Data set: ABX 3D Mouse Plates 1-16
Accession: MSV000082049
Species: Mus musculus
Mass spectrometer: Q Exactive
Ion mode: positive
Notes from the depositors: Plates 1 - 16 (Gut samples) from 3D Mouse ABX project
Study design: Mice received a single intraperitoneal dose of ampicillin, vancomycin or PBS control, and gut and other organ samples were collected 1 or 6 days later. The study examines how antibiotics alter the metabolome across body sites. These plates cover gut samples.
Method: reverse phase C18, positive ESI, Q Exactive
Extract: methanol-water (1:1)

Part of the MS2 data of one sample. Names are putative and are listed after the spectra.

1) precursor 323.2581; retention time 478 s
55.0547 , 5 C4H7+;
57.0705 , 5 C4H9+;
69.0704 , 7 C5H9+;
81.0701 , 11 C6H9+;
83.0854 , 6 C6H11+;
93.0702 , 5 C7H9+;
95.0856 , 12 C7H11+;
101.0603 , 6 C5H9O2+;
101.0793 , 6;
107.0859 , 8 C8H11+;
109.1013 , 7 C8H13+;
127.0067 , 5;
135.0109 , 6;
149.1332 , 7 C11H17+;
305.2488 , 23 C20H33O2+;
323.2578 , 100 precursor
2) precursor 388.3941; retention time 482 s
58.0656 , 25 C3H8N+;
60.8924 , 4;
70.8970 , 4;
71.0858 , 5 C5H11+;
74.9137 , 4;
91.0542 , 62 C7H7+;
149.0239 , 34;
158.8865 , 4;
167.0331 , 5;
296.3306 , 32 C20H42N+;
388.3943 , 100 precursor
3) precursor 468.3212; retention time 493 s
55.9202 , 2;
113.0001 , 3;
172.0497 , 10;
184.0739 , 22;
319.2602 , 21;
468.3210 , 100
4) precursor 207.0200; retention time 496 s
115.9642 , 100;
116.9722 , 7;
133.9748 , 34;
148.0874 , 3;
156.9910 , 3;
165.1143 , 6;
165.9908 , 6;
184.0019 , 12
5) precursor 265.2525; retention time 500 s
55.0547 , 15 C4H7+;
57.0704 , 23 C4H9+;
67.0546 , 21 C5H7+;
69.0702 , 48 C5H9+;
71.0859 , 13 C5H11+;
81.0701 , 47 C6H9+;
83.0858 , 54 C6H11+;
85.0652 , 4 C5H9O+;
85.1016 , 5 C6H13+;
93.0702 , 20 C7H9+;
95.0855 , 52 C7H11+;
97.0651 , 4 C6H9O+;
97.1013 , 48 C7H13+;
107.0857 , 15 C8H11+;
109.1015 , 29 C8H13+;
111.0806 , 5 C7H11O+;
111.1168 , 19 C8H15+;
121.1013 , 33 C9H13+;
123.1166 , 16 C9H15+;
135.1168 , 33 C10H15+;
137.1324 , 4 C10H17+;
149.1327 , 27 C11H17+;
151.1476 , 4 C11H19+;
163.1482 , 18 C12H19+;
165.1641 , 4 C12H21+;
177.1643 , 9 C13H21+;
247.2422 , 38 C18H31+;
265.2527 , 100 precursor
6) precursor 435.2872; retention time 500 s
57.0340 , 5 C3H5O+;
67.0546 , 4;
69.0702 , 3;
81.0701 , 8 C6H9+;
83.0858 , 5 C6H11+;
95.0858 , 11 C7H11+;
97.1013 , 5 C7H13+;
109.1014 , 7 C8H13+;
113.0000 , 71 CH6O4P+;
169.0263 , 100 C4H10O5P+;
187.0368 , 4
7) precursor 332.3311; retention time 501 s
57.0705 , 2;
58.0656 , 23 C3H8N+;
91.0543 , 55 C7H7+;
115.0835 , 2;
136.0758 , 16;
139.1794 , 2;
144.8825 , 2;
240.2688 , 23 C16H34N+;
248.3120 , 2;
325.0477 , 2;
332.3313 , 100 precursor
8) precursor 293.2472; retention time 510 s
55.0548 , 10 C4H7+;
64.9782 , 5;
67.0546 , 71 C5H7+;
69.0701 , 7 C5H9+;
81.0701 , 100 C6H9+;
90.8757 , 6;
95.0854 , 90 C7H11+;
109.1013 , 66 C8H13+;
121.1011 , 11 C9H13+;
123.1169 , 41 C9H15+;
137.1323 , 13 C10H17+;
249.0904 , 6;
293.2479 , 14 precursor
9) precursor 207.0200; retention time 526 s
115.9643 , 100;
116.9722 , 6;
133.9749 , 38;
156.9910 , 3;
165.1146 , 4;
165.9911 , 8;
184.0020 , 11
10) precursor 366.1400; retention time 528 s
60.0449 , 31 C2H6NO+;
84.0445 , 11 C4H6NO+;
96.0446 , 12 C5H6NO+;
98.0601 , 7 C5H8NO+;
108.0447 , 7 C6H6NO+;
126.0553 , 84 C6H8NO2+;
127.0394 , 7 C6H7O3+;
138.0554 , 100 C7H8NO2+;
144.0658 , 76 C6H10NO3+;
146.0509 , 6;
168.0658 , 27 C8H10NO3+;
186.0766 , 98 C8H12NO4+;
204.0874 , 59 C8H14NO5+;
246.8889 , 7;
366.1406 , 15 precursor
11) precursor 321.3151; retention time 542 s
55.0548 , 22 C4H7+;
57.0704 , 25 C4H9+;
67.0547 , 21 C5H7+;
69.0703 , 64 C5H9+;
71.0495 , 4 C4H7O+;
71.0859 , 17 C5H11+;
79.0544 , 5 C6H7+;
81.0701 , 42 C6H9+;
83.0857 , 62 C6H11+;
85.0651 , 5 C5H9O+;
85.1013 , 12 C6H13+;
93.0701 , 9 C7H9+;
95.0856 , 59 C7H11+;
97.0650 , 6 C6H9O+;
97.1013 , 58 C7H13+;
107.0856 , 9 C8H11+;
109.1013 , 38 C8H13+;
111.0806 , 5 C7H11O+;
111.1170 , 23 C8H15+;
121.1013 , 18 C9H13+;
123.1170 , 19 C9H15+;
125.1325 , 8 C9H17+;
135.1170 , 22 C10H15+;
137.1328 , 8 C10H17+;
149.1329 , 14 C11H17+;
163.1486 , 7 C12H19+;
303.3047 , 30 C22H39+;
321.3155 , 100 precursor
12) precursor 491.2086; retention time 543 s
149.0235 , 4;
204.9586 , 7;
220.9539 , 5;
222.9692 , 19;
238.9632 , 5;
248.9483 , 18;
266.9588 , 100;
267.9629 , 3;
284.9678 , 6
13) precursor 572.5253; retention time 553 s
56.0500 , 3;
57.0704 , 4;
60.0449 , 100 C2H6NO+;
67.0546 , 4;
69.0703 , 6 C5H9+;
81.0702 , 7 C6H9+;
83.0859 , 9 C6H11+;
86.0601 , 12 C4H8NO+;
90.0550 , 4;
93.0699 , 9 C7H9+;
95.0856 , 9 C7H11+;
97.1015 , 4;
252.2690 , 10 C17H34N+;
264.2690 , 58 C18H34N+;
265.2510 , 14;
270.2792 , 3;
272.2588 , 3;
282.2792 , 96 C18H36NO+;
283.2811 , 7;
300.2896 , 25 C18H38NO2+;
536.5056 , 8 C34H66NO3+;
554.5154 , 54 C34H68NO4+;
555.5199 , 7
14) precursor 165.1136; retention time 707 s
59.0609 , 4 C2H7N2+;
66.0342 , 5 C4H4N+;
83.0606 , 75 C4H7N2+;
107.0605 , 20 C6H7N2+;
113.9637 , 3;
115.9642 , 11;
116.9720 , 4;
123.0918 , 8 C7H11N2+;
124.0870 , 41 C6H10N3+;
125.0713 , 5;
125.0823 , 25 C5H9N4+;
133.9747 , 3;
147.0917 , 6;
148.0870 , 76 C8H10N3+;
149.0824 , 7 C7H9N4+;
165.1137 , 100 precursor
15) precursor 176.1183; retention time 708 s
94.0652 , 1 C6H8N+;
95.0605 , 2 C5H7N2+;
107.0602 , 1 C6H7N2+;
108.0808 , 1 C7H10N+;
109.0760 , 1 C6H9N2+;
118.0650 , 1 C8H8N+;
119.0603 , 1 C7H7N2+;
133.0757 , 2 C8H9N2+;
134.0714 , 5 C7H8N3+;
134.0807 , 1;
135.0551 , 3;
135.0664 , 3;
135.0918 , 6 C8H11N2+;
136.0773 , 1;
136.0871 , 3 C7H10N3+;
136.0994 , 3 C8H12N2+•;
137.0948 , 2 C7H11N3+•;
148.0869 , 5 C8H10N3+;
149.0815 , 1;
149.1077 , 2 C9H13N2+;
150.1025 , 1 C8H12N3+;
153.9802 , 2;
158.0717 , 3;
159.0659 , 3;
159.0919 , 3 C10H11N2+;
160.0869 , 1 C9H10N3+;
161.0949 , 3 C9H11N3+•;
176.1183 , 100 precursor
16) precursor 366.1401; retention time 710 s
60.0449 , 32 C2H6NO+;
61.0289 , 10 C2H5O2+;
84.0448 , 13 C4H6NO+;
85.0286 , 5 C4H5O2+;
91.0390 , 5 C3H7O3+;
96.0447 , 16 C5H6NO+;
97.0287 , 14 C5H5O2+;
98.0603 , 14 C5H8NO+;
108.0450 , 5 C6H6NO+;
126.0553 , 62 C6H8NO2+;
127.0395 , 6 C6H7O3+;
138.0552 , 87 C7H8NO2+;
144.0658 , 80 C6H10NO3+;
168.0660 , 32 C8H10NO3+;
186.0764 , 100 C8H12NO4+;
187.0791 , 3;
204.0868 , 51 C8H14NO5+;
304.8186 , 4;
319.3116 , 3;
332.8158 , 3;
366.1397 , 5 precursor

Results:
1 (323.2581): Composition C20H35O3+; not identified further.
2 (388.3941): N-Benzyldimethylstearyl ammonium, CCCCCCCCCCCCCCCCCC[N+](C)(C)Cc1ccccc1 or a close isomer (C27H50N, [M]+). Likely class: Benzene and substituted derivatives.
Candidates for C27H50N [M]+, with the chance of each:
N-Benzyldimethylstearyl ammonium, CCCCCCCCCCCCCCCCCC[N+](C)(C)Cc1ccccc1 (93%)
none of these (7%)
3 (468.3212): Unassigned.
4 (207.0200): Not annotated.
5 (265.2525): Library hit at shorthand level: FA 18:1 | C18H34O2 | [M+H-H2O]+. Belongs to fatty acid.
6 (435.2872): Ion C22H44O6P+, likely [M+H]+ of C22H43O6P; structure open.
Candidates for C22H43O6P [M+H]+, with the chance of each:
CCCCCCCCC=CCCCCCCC=COCC(O)COP(=O)(O)OC (in silico) (15%)
none of these (85%)
7 (332.3311): Benzyl-dimethyl-tetradecylammonium, CCCCCCCCCCCCCC[N+](C)(C)Cc1ccccc1 or a close isomer (C23H42N, [M]+). Likely class: Benzene and substituted derivatives.
Candidates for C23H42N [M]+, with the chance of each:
Benzyl-dimethyl-tetradecylammonium, CCCCCCCCCCCCCC[N+](C)(C)Cc1ccccc1 (94%)
none of these (6%)
8 (293.2472): Composition C19H33O2+; not identified further. Likely class: Fatty Acyls.
9 (207.0200): Unknown.
10 (366.1400): Composition C14H24NO10+; not identified further. Likely class: Organooxygen compounds.
11 (321.3151): Composition C22H41O+; not identified further. Likely class: Fatty Acyls.
12 (491.2086): Unknown.
13 (572.5253): Ion C34H70NO5+, likely [M+H]+ of C34H69NO5; structure open. Likely class: Sphingolipids.
14 (165.1136): Composition C8H13N4+; not identified further.
15 (176.1183): Composition C10H14N3+; not identified further.
16 (366.1401): Composition C14H24NO10+; not identified further. Likely class: Organooxygen compounds.
